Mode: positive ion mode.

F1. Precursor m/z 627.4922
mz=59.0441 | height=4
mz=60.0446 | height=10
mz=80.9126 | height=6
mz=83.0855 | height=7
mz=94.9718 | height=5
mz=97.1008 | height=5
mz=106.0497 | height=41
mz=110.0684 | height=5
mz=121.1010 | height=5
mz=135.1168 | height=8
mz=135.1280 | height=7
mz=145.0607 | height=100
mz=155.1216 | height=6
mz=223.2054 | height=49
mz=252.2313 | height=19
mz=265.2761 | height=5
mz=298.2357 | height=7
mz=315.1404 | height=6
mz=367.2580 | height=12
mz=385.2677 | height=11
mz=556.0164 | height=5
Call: Ion C35H67N2O7+, likely [M+H]+ of C35H66N2O7; structure open. Likely class: Carboxylic acids and derivatives. (p = 0.94). Observed at 17.8 min.
Candidates for C35H66N2O7 [M+H]+, with the chance of each: CC(C)CCCCCCCCCCCC(=O)OC(CCCCCCCCCC(C)C)CC(=O)NCC(=O)NC(CO)C(=O)O (in silico), p=0.11 | CCCCCCCCCCCCCCC(=O)OC(CCCCCCC)CCCCCCC(=O)NCC(=O)NC(CO)C(=O)O, p=0.07 | none of these, p=0.82
Assigned peaks: 367.2580 C20H35N2O4+ | 252.2313 C16H30NO+ | 223.2054 C15H27O+ | 145.0607 C5H9N2O3+ | 135.1168 C10H15+ | 121.1010 C9H13+ | 106.0497 C3H8NO3+ | 97.1008 C7H13+ | 83.0855 C6H11+ | 60.0446 C2H6NO+

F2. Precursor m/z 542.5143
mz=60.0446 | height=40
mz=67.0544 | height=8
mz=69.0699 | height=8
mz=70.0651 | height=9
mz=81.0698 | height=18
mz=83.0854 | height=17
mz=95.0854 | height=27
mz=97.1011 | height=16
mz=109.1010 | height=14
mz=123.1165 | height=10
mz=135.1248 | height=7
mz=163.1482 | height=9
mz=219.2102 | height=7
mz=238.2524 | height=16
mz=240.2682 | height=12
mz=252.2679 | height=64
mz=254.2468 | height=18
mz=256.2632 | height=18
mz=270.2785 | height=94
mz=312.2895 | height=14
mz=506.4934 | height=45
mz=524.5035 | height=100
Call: Ion C33H68NO4+, likely [M+H]+ of C33H67NO4; structure open. Likely class: Sphingolipids. (p = 0.95). Observed at 18.0 min.
Assigned peaks: 524.5035 C33H66NO3+ (loss of H2O) | 506.4934 C33H64NO2+ (loss of 2 H2O) | 312.2895 C19H38NO2+ | 270.2785 C17H36NO+ | 256.2632 C16H34NO+ | 254.2468 C16H32NO+ | 252.2679 C17H34N+ | 240.2682 C16H34N+ | 238.2524 C16H32N+ | 219.2102 C16H27+ | 163.1482 C12H19+ | 123.1165 C9H15+ | 109.1010 C8H13+ | 97.1011 C7H13+ | 95.0854 C7H11+ | 83.0854 C6H11+ | 81.0698 C6H9+ | 70.0651 C4H8N+ | 69.0699 C5H9+ | 67.0544 C5H7+ | 60.0446 C2H6NO+

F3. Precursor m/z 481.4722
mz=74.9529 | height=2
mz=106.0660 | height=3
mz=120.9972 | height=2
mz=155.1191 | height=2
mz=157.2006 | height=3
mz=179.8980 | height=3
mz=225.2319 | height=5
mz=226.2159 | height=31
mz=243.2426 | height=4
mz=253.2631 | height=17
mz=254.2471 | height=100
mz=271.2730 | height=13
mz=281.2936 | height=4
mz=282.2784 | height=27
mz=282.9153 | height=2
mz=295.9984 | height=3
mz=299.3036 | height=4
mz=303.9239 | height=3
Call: Ion C30H61N2O2+, likely [M+H]+ of C30H60N2O2; structure open. (p = 0.96). Observed at 18.0 min.
Candidates for C30H60N2O2 [M+H]+, with the chance of each: CCCCCCCCCCCCCCCC(=O)NCCNC(=O)CCCCCCCCCCC (in silico), p=0.20 | N-[2-(tetradecanoylamino)ethyl]tetradecanamide, CCCCCCCCCCCCCC(=O)NCCNC(=O)CCCCCCCCCCCCC, p=0.09 | none of these, p=0.71
Assigned peaks: 282.2784 C18H36NO+ | 254.2471 C16H32NO+ | 253.2631 C16H33N2+ | 226.2159 C14H28NO+ | 225.2319 C14H29N2+

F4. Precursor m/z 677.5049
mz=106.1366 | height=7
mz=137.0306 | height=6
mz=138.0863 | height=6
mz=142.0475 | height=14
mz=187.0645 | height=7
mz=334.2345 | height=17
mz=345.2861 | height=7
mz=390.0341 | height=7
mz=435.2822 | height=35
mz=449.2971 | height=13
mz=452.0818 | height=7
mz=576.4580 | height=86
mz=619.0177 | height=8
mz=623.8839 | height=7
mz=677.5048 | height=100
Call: Unassigned. Observed at 18.0 min.

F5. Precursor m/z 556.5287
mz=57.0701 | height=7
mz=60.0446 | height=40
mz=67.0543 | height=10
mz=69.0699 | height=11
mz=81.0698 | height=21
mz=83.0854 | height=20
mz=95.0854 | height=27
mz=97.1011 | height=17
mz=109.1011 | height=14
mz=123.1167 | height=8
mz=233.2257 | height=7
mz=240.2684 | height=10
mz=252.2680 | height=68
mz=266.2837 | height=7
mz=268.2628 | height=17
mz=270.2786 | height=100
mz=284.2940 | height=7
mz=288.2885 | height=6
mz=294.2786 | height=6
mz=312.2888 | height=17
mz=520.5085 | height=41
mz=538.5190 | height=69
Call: Ion C34H70NO4+, likely [M+H]+ of C34H69NO4; structure open. Likely class: Sphingolipids. (p = 0.98). Observed at 18.5 min.
Assigned peaks: 538.5190 C34H68NO3+ (loss of H2O) | 520.5085 C34H66NO2+ (loss of 2 H2O) | 312.2888 C19H38NO2+ | 294.2786 C19H36NO+ | 288.2885 C17H38NO2+ | 284.2940 C18H38NO+ | 270.2786 C17H36NO+ | 268.2628 C17H34NO+ | 266.2837 C18H36N+ | 252.2680 C17H34N+ | 240.2684 C16H34N+ | 233.2257 C17H29+ | 123.1167 C9H15+ | 109.1011 C8H13+ | 97.1011 C7H13+ | 95.0854 C7H11+ | 83.0854 C6H11+ | 81.0698 C6H9+ | 69.0699 C5H9+ | 67.0543 C5H7+ | 60.0446 C2H6NO+ | 57.0701 C4H9+

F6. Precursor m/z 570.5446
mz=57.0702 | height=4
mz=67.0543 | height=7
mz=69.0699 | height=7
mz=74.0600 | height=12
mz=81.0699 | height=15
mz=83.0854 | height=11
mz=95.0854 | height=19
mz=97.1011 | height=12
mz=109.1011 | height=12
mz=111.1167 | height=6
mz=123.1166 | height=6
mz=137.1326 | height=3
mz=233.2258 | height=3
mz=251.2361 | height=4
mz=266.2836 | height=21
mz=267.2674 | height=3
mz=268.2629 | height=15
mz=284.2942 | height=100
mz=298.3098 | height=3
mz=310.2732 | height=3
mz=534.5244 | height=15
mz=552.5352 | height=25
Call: Ion C35H72NO4+, likely [M+H]+ of C35H71NO4; structure open. Likely class: Sphingolipids. (p = 0.95). Observed at 18.6 min.
Assigned peaks: 552.5352 C35H70NO3+ (loss of H2O) | 534.5244 C35H68NO2+ (loss of 2 H2O) | 284.2942 C18H38NO+ | 268.2629 C17H34NO+ | 266.2836 C18H36N+ | 251.2361 C17H31O+ | 123.1166 C9H15+ | 111.1167 C8H15+ | 109.1011 C8H13+ | 97.1011 C7H13+ | 95.0854 C7H11+ | 83.0854 C6H11+ | 81.0699 C6H9+ | 74.0600 C3H8NO+ | 69.0699 C5H9+ | 67.0543 C5H7+

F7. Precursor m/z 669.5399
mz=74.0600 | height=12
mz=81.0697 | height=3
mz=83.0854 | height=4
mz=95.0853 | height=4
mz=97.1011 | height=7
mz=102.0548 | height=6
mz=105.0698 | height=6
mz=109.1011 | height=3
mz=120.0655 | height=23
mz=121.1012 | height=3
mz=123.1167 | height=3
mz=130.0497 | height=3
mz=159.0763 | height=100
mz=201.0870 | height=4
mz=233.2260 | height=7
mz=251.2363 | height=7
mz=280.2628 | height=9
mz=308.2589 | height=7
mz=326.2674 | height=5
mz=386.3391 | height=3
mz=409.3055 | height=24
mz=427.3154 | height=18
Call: Ion C38H73N2O7+, likely [M+H]+ of C38H72N2O7; structure open. Likely class: Carboxylic acids and derivatives. (p = 0.95). Observed at 18.6 min.
Candidates for C38H72N2O7 [M+H]+, with the chance of each: CC(C)CCCCCCCCCCCC(=O)OC(CCCCCCCCCCCC(C)C)CC(=O)NCC(=O)NC(C(=O)O)C(C)O, p=0.30 | none of these, p=0.70
Assigned peaks: 427.3154 C23H43N2O5+ | 409.3055 C23H41N2O4+ | 308.2589 C19H34NO2+ | 280.2628 C18H34NO+ | 251.2363 C17H31O+ | 233.2260 C17H29+ | 159.0763 C6H11N2O3+ | 120.0655 C4H10NO3+ | 105.0698 C8H9+ | 102.0548 C4H8NO2+ | 97.1011 C7H13+ | 95.0853 C7H11+ | 74.0600 C3H8NO+

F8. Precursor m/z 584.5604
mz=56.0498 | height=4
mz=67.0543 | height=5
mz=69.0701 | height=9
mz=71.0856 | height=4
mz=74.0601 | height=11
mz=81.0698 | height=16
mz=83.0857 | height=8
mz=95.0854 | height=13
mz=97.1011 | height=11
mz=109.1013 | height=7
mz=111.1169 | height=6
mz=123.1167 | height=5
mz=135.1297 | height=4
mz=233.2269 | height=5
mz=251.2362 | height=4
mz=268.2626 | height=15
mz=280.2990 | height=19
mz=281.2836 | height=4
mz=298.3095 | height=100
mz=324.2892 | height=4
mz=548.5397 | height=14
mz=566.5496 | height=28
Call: Ion C36H74NO4+, likely [M+H]+ of C36H73NO4; structure open. Likely class: Sphingolipids. (p = 0.95). Observed at 18.9 min.
Assigned peaks: 566.5496 C36H72NO3+ (loss of H2O) | 548.5397 C36H70NO2+ (loss of 2 H2O) | 298.3095 C19H40NO+ | 280.2990 C19H38N+ | 268.2626 C17H34NO+ | 233.2269 C17H29+ | 123.1167 C9H15+ | 111.1169 C8H15+ | 109.1013 C8H13+ | 97.1011 C7H13+ | 95.0854 C7H11+ | 83.0857 C6H11+ | 81.0698 C6H9+ | 74.0601 C3H8NO+ | 71.0856 C5H11+ | 69.0701 C5H9+ | 67.0543 C5H7+ | 56.0498 C3H6N+

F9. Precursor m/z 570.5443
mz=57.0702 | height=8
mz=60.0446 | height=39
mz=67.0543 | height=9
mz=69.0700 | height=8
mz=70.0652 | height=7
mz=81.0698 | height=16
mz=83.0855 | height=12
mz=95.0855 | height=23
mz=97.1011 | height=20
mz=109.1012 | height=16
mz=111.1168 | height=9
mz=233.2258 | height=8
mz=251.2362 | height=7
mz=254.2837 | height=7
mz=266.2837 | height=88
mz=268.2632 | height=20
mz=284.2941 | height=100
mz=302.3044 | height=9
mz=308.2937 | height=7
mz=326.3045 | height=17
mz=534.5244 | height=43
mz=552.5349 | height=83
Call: Ion C35H72NO4+, likely [M+H]+ of C35H71NO4; structure open. (p = 0.97). Observed at 18.9 min.
Assigned peaks: 552.5349 C35H70NO3+ (loss of H2O) | 534.5244 C35H68NO2+ (loss of 2 H2O) | 326.3045 C20H40NO2+ | 308.2937 C20H38NO+ | 302.3044 C18H40NO2+ | 284.2941 C18H38NO+ | 268.2632 C17H34NO+ | 266.2837 C18H36N+ | 254.2837 C17H36N+ | 251.2362 C17H31O+ | 233.2258 C17H29+ | 111.1168 C8H15+ | 109.1012 C8H13+ | 97.1011 C7H13+ | 95.0855 C7H11+ | 83.0855 C6H11+ | 81.0698 C6H9+ | 70.0652 C4H8N+ | 69.0700 C5H9+ | 67.0543 C5H7+ | 60.0446 C2H6NO+ | 57.0702 C4H9+

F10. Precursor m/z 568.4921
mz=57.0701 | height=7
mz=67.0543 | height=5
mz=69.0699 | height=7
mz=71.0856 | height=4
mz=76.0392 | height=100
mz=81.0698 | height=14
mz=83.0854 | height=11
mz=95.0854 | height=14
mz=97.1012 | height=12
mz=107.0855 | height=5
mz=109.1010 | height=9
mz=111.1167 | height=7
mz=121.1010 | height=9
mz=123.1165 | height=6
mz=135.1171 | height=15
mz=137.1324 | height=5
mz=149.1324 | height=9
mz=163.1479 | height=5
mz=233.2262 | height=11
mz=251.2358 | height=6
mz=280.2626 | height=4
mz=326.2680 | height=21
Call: Ion C34H66NO5+, likely [M+H]+ of C34H65NO5; structure open. Likely class: Carboxylic acids and derivatives. (p = 0.98). Observed at 18.9 min.
Candidates for C34H65NO5 [M+H]+, with the chance of each: CC(C)CCCCCCCCCCCC(=O)OC(CCCCCCCCCCCC(C)C)CC(=O)NCC(=O)O, p=0.48 | none of these, p=0.52
Assigned peaks: 326.2680 C19H36NO3+ | 280.2626 C18H34NO+ | 251.2358 C17H31O+ | 233.2262 C17H29+ | 163.1479 C12H19+ | 149.1324 C11H17+ | 137.1324 C10H17+ | 135.1171 C10H15+ | 123.1165 C9H15+ | 121.1010 C9H13+ | 111.1167 C8H15+ | 109.1010 C8H13+ | 107.0855 C8H11+ | 97.1012 C7H13+ | 95.0854 C7H11+ | 83.0854 C6H11+ | 81.0698 C6H9+ | 76.0392 C2H6NO2+ | 69.0699 C5H9+ | 67.0543 C5H7+ | 57.0701 C4H9+

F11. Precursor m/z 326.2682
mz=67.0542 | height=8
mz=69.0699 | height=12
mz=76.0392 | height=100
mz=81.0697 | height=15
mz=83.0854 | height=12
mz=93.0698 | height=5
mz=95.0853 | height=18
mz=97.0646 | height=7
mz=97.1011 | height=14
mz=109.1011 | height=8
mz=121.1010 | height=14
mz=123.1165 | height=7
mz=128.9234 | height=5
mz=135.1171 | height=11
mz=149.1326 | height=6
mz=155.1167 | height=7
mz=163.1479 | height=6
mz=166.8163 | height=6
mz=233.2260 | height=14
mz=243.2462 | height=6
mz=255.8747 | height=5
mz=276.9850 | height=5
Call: The ion is C19H36NO3+. Likely class: Carboxylic acids and derivatives. (p = 1.00) Co-elutes with F10, which gives this ion as a fragment: possibly formed in the source. Observed at 19.0 min.
Assigned peaks: 233.2260 C17H29+ (loss of C2H7NO3) | 163.1479 C12H19+ | 149.1326 C11H17+ | 135.1171 C10H15+ | 123.1165 C9H15+ | 121.1010 C9H13+ | 109.1011 C8H13+ | 97.1011 C7H13+ | 97.0646 C6H9O+ | 95.0853 C7H11+ | 93.0698 C7H9+ | 83.0854 C6H11+ | 81.0697 C6H9+ | 76.0392 C2H6NO2+ | 69.0699 C5H9+ | 67.0542 C5H7+

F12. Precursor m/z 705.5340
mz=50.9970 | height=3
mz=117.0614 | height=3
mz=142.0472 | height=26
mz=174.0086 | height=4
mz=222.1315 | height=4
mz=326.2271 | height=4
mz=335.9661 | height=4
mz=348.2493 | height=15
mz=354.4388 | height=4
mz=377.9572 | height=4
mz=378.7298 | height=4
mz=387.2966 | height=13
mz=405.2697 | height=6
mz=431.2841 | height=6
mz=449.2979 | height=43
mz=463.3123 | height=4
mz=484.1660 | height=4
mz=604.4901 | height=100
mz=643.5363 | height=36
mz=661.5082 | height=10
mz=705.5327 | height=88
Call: Unknown. Observed at 19.0 min.

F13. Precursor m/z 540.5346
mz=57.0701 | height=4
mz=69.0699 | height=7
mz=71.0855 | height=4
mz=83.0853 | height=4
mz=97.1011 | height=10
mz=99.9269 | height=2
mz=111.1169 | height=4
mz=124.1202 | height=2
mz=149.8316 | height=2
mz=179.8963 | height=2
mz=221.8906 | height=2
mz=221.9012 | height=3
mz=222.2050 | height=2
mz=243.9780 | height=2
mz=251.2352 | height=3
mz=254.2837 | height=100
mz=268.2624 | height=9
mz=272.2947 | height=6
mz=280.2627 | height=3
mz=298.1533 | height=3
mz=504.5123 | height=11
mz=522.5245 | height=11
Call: Ion C34H70NO3+, likely [M+H]+ of C34H69NO3; structure open. (p = 0.98). Observed at 19.2 min.
Assigned peaks: 522.5245 C34H68NO2+ (loss of H2O) | 504.5123 C34H66NO+ (loss of 2 H2O) | 272.2947 C17H38NO+ | 268.2624 C17H34NO+ | 254.2837 C17H36N+ | 111.1169 C8H15+ | 97.1011 C7H13+ | 83.0853 C6H11+ | 71.0855 C5H11+ | 69.0699 C5H9+ | 57.0701 C4H9+

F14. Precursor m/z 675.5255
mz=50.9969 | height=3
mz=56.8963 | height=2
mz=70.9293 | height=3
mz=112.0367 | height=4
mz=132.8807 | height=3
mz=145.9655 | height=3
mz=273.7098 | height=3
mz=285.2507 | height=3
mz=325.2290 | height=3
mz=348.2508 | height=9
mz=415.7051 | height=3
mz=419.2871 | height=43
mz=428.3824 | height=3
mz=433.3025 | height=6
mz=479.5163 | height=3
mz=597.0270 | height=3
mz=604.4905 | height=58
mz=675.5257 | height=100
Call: Not annotated. Observed at 19.2 min.

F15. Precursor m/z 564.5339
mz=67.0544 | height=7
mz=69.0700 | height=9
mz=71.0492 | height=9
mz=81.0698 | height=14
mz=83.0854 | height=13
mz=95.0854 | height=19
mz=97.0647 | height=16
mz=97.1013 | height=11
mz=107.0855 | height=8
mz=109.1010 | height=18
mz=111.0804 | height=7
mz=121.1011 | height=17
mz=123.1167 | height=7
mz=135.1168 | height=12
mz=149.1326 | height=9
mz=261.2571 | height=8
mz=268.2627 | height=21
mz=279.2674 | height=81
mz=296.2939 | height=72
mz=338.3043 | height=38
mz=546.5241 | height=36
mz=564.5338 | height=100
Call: Tentative composition C36H70NO3+. (p = 0.89). Observed at 19.3 min.
Assigned peaks: 564.5338 C36H70NO3+ precursor | 546.5241 C36H68NO2+ (loss of H2O) | 338.3043 C21H40NO2+ | 296.2939 C19H38NO+ | 279.2674 C19H35O+ | 268.2627 C17H34NO+ | 261.2571 C19H33+ | 149.1326 C11H17+ | 135.1168 C10H15+ | 123.1167 C9H15+ | 121.1011 C9H13+ | 111.0804 C7H11O+ | 109.1010 C8H13+ | 107.0855 C8H11+ | 97.1013 C7H13+ | 97.0647 C6H9O+ | 95.0854 C7H11+ | 83.0854 C6H11+ | 81.0698 C6H9+ | 71.0492 C4H7O+ | 69.0700 C5H9+ | 67.0544 C5H7+

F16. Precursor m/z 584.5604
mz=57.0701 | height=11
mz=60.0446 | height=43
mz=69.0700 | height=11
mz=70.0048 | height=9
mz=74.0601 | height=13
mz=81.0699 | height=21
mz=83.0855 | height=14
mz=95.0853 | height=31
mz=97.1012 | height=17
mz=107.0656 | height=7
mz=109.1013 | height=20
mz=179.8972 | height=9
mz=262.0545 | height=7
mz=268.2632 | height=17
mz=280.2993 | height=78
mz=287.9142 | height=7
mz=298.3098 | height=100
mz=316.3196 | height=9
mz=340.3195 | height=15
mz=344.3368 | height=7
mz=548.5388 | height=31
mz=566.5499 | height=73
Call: Ion C36H74NO4+, likely [M+H]+ of C36H73NO4; structure open. (p = 0.97). Observed at 19.4 min.
Assigned peaks: 566.5499 C36H72NO3+ (loss of H2O) | 548.5388 C36H70NO2+ (loss of 2 H2O) | 298.3098 C19H40NO+ | 280.2993 C19H38N+ | 268.2632 C17H34NO+ | 109.1013 C8H13+ | 97.1012 C7H13+ | 95.0853 C7H11+ | 83.0855 C6H11+ | 81.0699 C6H9+ | 74.0601 C3H8NO+ | 69.0700 C5H9+ | 60.0446 C2H6NO+ | 57.0701 C4H9+

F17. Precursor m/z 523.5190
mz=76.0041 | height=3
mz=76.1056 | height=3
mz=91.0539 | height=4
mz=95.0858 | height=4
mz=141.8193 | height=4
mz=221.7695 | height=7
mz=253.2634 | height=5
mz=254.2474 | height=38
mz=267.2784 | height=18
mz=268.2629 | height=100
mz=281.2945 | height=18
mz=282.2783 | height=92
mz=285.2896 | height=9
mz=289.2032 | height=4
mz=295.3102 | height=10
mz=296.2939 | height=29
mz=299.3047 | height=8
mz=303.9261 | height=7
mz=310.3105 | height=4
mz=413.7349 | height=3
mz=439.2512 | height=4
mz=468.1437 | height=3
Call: Ion C33H67N2O2+, likely [M+H]+ of C33H66N2O2; structure open. Likely class: Fatty Acyls. (p = 0.94). Observed at 19.6 min.
Candidates for C33H66N2O2 [M+H]+, with the chance of each: N-[(hexadecanoylamino)methyl]hexadecanamide, CCCCCCCCCCCCCCCC(=O)NCNC(=O)CCCCCCCCCCCCCCC, p=0.11 | CCCCCCCCCCCCCCCC(=O)NCCNC(=O)CCCCCCCCCCCCCC (in silico), p=0.07 | N-[3-(pentadecanoylamino)propyl]pentadecanamide, CCCCCCCCCCCCCCC(=O)NCCCNC(=O)CCCCCCCCCCCCCC, p=0.04 | none of these, p=0.78
Assigned peaks: 310.3105 C20H40NO+ | 299.3047 C18H39N2O+ | 296.2939 C19H38NO+ | 295.3102 C19H39N2+ | 285.2896 C17H37N2O+ | 282.2783 C18H36NO+ | 281.2945 C18H37N2+ | 268.2629 C17H34NO+ | 267.2784 C17H35N2+ | 254.2474 C16H32NO+ | 253.2634 C16H33N2+

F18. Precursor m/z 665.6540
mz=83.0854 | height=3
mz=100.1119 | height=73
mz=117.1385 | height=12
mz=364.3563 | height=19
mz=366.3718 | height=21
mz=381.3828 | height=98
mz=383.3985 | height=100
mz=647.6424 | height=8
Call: Ion C42H85N2O3+, likely [M+H]+ of C42H84N2O3; structure open. Likely class: Fatty Acyls. (p = 0.99). Observed at 19.7 min.
Candidates for C42H84N2O3 [M+H]+, with the chance of each: CCCCCCCCCCCCCCCCCC(=O)NCCCCCCNC(=O)CCCCCCCCCCC(O)CCCCCC (in silico), p=0.18 | CCCCCCCCCCCCCCCCCC(=O)NCCCCCCNC(=O)CC(O)CCCCCCCCCCCCCCC (in silico), p=0.03 | none of these, p=0.79
Assigned peaks: 647.6424 C42H83N2O2+ (loss of H2O) | 383.3985 C24H51N2O+ | 381.3828 C24H49N2O+ | 366.3718 C24H48NO+ | 364.3563 C24H46NO+ | 117.1385 C6H17N2+ | 100.1119 C6H14N+

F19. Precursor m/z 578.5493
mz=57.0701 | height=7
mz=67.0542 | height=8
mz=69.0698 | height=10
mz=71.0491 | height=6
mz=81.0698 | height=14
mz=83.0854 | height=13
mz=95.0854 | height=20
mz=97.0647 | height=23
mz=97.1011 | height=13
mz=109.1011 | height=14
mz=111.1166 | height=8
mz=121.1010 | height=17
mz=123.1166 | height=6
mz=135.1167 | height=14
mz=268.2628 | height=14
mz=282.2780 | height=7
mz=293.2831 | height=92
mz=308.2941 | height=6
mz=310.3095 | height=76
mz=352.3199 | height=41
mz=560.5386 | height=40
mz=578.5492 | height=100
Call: Level 4: C37H71NO3 | [M+H]+. Observed at 19.9 min.
Assigned peaks: 578.5492 C37H72NO3+ precursor | 560.5386 C37H70NO2+ (loss of H2O) | 352.3199 C22H42NO2+ | 310.3095 C20H40NO+ | 308.2941 C20H38NO+ | 293.2831 C20H37O+ | 282.2780 C18H36NO+ | 268.2628 C17H34NO+ | 135.1167 C10H15+ | 123.1166 C9H15+ | 121.1010 C9H13+ | 111.1166 C8H15+ | 109.1011 C8H13+ | 97.1011 C7H13+ | 97.0647 C6H9O+ | 95.0854 C7H11+ | 83.0854 C6H11+ | 81.0698 C6H9+ | 71.0491 C4H7O+ | 69.0698 C5H9+ | 67.0542 C5H7+ | 57.0701 C4H9+

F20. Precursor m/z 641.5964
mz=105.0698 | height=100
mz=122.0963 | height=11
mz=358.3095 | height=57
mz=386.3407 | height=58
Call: Ion C42H77N2O2+, likely [M+H]+ of C42H76N2O2; structure open. (p = 0.91). Observed at 21.7 min.
Candidates for C42H76N2O2 [M+H]+, with the chance of each: CCCCCCCCCCCCCCCCCC(=O)NCc1cccc(CNC(=O)CCCCCCCCCCCCCCC)c1 (in silico), p=0.21 | none of these, p=0.79
Assigned peaks: 386.3407 C26H44NO+ | 358.3095 C24H40NO+ | 122.0963 C8H12N+ | 105.0698 C8H9+

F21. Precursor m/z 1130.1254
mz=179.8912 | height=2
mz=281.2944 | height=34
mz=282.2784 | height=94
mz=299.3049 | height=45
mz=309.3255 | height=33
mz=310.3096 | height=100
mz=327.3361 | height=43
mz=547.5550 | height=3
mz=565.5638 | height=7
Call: The ion is C72H145N4O4+. (p = 0.91). Observed at 22.3 min.
Candidates for C36H72N2O2 [2M+H]+, with the chance of each: N-[2-(hexadecanoylamino)ethyl]octadecanamide, CCCCCCCCCCCCCCCCCC(=O)NCCNC(=O)CCCCCCCCCCCCCCC, p=0.30 | none of these, p=0.70
Assigned peaks: 327.3361 C20H43N2O+ | 310.3096 C20H40NO+ | 309.3255 C20H41N2+ | 299.3049 C18H39N2O+ | 282.2784 C18H36NO+ | 281.2944 C18H37N2+

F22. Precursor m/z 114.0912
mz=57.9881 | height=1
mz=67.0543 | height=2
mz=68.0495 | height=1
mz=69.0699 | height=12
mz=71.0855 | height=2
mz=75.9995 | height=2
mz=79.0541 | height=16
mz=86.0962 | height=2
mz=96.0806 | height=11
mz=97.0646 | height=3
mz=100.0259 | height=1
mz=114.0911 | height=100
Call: Level 2: Caprolactam | C6H11NO | [M+H]+ | C1CCNC(=O)CC1. Class: Organoheterocyclic compounds / Lactams. Observed at 24.6 min.
Assigned peaks: 114.0911 C6H12NO+ precursor | 97.0646 C6H9O+ (loss of NH3) | 96.0806 C6H10N+ (loss of H2O) | 86.0962 C5H12N+ (loss of CO) | 79.0541 C6H7+ (loss of H2O + NH3) | 71.0855 C5H11+ (loss of HNCO) | 69.0699 C5H9+ (loss of CH3NO) | 68.0495 C4H6N+ (loss of C2H6O) | 67.0543 C5H7+ (loss of CH5NO)

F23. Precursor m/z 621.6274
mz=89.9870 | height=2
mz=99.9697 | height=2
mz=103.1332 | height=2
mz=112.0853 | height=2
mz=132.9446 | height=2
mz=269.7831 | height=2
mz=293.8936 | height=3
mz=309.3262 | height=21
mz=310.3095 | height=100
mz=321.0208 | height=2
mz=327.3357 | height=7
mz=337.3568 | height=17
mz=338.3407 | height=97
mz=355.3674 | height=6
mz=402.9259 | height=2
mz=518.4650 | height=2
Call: Ion C40H81N2O2+, likely [M+H]+ of C40H80N2O2; structure open. (p = 0.98). Observed at 29.3 min.
Candidates for C40H80N2O2 [M+H]+, with the chance of each: CCCCCCCCCCCCCCCCCCCC(=O)NCCNC(=O)CCCCCCCCCCCCCCCCC (in silico), p=0.21 | none of these, p=0.79
Assigned peaks: 355.3674 C22H47N2O+ | 338.3407 C22H44NO+ | 337.3568 C22H45N2+ | 327.3357 C20H43N2O+ | 310.3095 C20H40NO+ | 309.3262 C20H41N2+

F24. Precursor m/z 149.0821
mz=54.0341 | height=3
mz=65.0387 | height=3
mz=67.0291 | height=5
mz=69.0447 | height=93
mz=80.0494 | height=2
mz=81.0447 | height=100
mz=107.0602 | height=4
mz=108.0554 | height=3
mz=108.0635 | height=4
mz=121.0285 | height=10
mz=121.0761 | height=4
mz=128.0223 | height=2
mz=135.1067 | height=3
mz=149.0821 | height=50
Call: The ion is C7H9N4+. (p = 0.99). Observed at 32.9 min.
Assigned peaks: 149.0821 C7H9N4+ precursor | 81.0447 C4H5N2+ (loss of C3H4N2) | 69.0447 C3H5N2+ (loss of C4H4N2) | 67.0291 C3H3N2+ (loss of C4H6N2)

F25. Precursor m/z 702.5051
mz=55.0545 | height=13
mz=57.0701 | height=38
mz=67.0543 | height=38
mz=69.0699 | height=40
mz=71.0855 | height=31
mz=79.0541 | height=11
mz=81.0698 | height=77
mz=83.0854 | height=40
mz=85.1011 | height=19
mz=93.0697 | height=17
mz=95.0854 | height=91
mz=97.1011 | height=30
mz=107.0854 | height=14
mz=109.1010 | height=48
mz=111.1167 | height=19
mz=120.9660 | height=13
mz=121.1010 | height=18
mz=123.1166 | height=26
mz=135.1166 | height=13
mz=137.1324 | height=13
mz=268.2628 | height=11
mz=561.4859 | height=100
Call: PE 33:2, C38H72NO8P, [M+H]+; phosphatidylethanolamine by its class-specific fragments. Observed at 33.0 min.
Assigned peaks: 561.4859 C36H65O4+ | 268.2628 C17H34NO+ | 137.1324 C10H17+ | 135.1166 C10H15+ | 123.1166 C9H15+ | 121.1010 C9H13+ | 111.1167 C8H15+ | 109.1010 C8H13+ | 107.0854 C8H11+ | 97.1011 C7H13+ | 95.0854 C7H11+ | 93.0697 C7H9+ | 85.1011 C6H13+ | 83.0854 C6H11+ | 81.0698 C6H9+ | 79.0541 C6H7+ | 71.0855 C5H11+ | 69.0699 C5H9+ | 67.0543 C5H7+ | 57.0701 C4H9+ | 55.0545 C4H7+

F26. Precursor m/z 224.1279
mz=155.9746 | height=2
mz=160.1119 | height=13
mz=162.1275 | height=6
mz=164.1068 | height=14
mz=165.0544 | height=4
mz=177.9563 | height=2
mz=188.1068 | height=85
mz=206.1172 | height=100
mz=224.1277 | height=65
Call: The ion is C12H18NO3+. (p = 1.00). Observed at 33.0 min.
Assigned peaks: 224.1277 C12H18NO3+ precursor | 206.1172 C12H16NO2+ (loss of H2O) | 188.1068 C12H14NO+ (loss of 2 H2O) | 164.1068 C10H14NO+ (loss of C2H4O2) | 162.1275 C11H16N+ (loss of CH2O3) | 160.1119 C11H14N+ (loss of CH2O2 + H2O)

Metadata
Organism or sample type: Bacteroides thetaiotaomicron
Sample: method: positive mode, data-dependent MS2; treatment: alkyne palmitic acid; genotype: wild type; strain: VPI-5482
Project: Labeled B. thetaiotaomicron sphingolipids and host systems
